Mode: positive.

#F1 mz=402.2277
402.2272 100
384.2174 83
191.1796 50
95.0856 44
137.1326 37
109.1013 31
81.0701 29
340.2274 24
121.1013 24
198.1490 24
The ion is C23H32NO5+. RT 10.0 min.

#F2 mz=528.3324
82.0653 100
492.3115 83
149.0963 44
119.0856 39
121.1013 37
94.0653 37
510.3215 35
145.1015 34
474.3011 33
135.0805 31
The ion is C31H46NO6+. RT 9.8 min.

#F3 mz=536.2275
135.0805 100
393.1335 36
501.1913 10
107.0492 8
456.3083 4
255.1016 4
Ion C30H34NO8+, likely [M+NH4]+ of C30H30O8; structure open. Likely class: Benzene and substituted derivatives. RT 10.1 min.

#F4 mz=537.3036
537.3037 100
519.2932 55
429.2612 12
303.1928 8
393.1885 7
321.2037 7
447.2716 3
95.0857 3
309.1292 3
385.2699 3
Ion C27H46NaO9+, likely [M+Na]+ of C27H46O9; structure open. RT 9.8 min.

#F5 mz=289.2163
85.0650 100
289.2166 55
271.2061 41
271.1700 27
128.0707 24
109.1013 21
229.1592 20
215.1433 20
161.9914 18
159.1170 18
The ion is C19H29O2+. RT 10.2 min.

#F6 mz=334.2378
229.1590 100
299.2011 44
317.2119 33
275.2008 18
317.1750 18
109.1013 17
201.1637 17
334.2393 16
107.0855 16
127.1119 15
The ion is C20H32NO3+. RT 9.8 min.

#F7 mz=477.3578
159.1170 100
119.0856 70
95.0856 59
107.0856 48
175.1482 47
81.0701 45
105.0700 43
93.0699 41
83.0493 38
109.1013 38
Ion C29H49O5+, likely [M+H]+ of C29H48O5; structure open. RT 9.8 min.

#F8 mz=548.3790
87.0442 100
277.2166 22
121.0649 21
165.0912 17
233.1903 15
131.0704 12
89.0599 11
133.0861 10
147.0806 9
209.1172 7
Ion C28H54NO9+, likely [M+NH4]+ of C28H50O9; structure open. RT 10.2 min.

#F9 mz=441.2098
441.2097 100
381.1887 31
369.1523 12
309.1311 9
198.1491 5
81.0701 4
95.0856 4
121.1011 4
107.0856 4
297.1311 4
Ion C20H34NaO9+, likely [M+Na]+ of C20H34O9; structure open. RT 10.1 min.

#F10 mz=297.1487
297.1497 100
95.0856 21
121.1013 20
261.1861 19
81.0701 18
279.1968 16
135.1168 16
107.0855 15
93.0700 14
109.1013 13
The ion is C19H21O3+. RT 9.8 min.

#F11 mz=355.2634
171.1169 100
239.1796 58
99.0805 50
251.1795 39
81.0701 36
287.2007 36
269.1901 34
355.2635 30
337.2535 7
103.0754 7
The ion is C24H35O2+. RT 9.9 min.

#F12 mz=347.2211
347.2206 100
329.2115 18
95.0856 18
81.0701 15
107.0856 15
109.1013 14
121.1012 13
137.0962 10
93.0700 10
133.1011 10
The ion is C21H31O4+. RT 10.1 min.

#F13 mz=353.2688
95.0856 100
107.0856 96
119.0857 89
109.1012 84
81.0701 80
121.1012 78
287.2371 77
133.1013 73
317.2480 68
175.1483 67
Ion C21H37O4+, likely [M+H]+ of C21H36O4; structure open. RT 10.0 min.

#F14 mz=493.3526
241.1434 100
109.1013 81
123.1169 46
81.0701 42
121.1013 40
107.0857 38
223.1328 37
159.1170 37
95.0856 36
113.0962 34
The ion is C29H49O6+. RT 10.0 min.

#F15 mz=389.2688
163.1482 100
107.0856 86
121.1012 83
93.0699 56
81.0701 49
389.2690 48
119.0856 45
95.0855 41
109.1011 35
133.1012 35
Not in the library, but it fragments like Bufalin (CC12CCC(O)CC1CCC1C2CCC2(C)C(c3ccc(=O)oc3)CCC12O) offset by +2.0157 = +H2. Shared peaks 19, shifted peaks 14. That gives C24H36O4 ([M+H]+). Most simply two more hydrogens (a reduced form), position undetermined. Treat the relationship as a lead only. RT 9.8 min.

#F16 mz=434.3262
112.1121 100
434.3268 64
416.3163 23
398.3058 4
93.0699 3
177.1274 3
The ion is C26H44NO4+. RT 10.1 min.

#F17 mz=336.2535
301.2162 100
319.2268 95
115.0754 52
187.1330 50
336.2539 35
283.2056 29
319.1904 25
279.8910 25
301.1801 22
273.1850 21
The ion is C20H34NO3+. RT 9.8 min.

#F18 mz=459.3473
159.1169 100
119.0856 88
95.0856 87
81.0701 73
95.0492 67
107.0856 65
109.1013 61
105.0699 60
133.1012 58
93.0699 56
The ion is C29H47O4+. RT 9.8 min.

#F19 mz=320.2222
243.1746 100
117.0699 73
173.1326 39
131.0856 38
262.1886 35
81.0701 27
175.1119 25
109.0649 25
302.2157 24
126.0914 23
The ion is C19H30NO3+. RT 9.9 min.

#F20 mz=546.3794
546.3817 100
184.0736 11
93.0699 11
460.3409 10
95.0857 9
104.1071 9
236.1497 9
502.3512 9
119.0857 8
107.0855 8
[M+H]+ of LDGTS 22:6, C32H51NO6 (rule-based lipid annotation). Double-bond position and branching are not determined. RT 10.0 min.

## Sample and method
Source given for the study: environmental samples
MS platform: Q Exactive
Study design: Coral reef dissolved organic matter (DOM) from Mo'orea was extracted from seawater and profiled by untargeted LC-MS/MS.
Setting: coral reef, Mo'orea
Material: seawater DOM (PPL extract)
Method: Q Exactive LC-MS/MS, PPL extract
Data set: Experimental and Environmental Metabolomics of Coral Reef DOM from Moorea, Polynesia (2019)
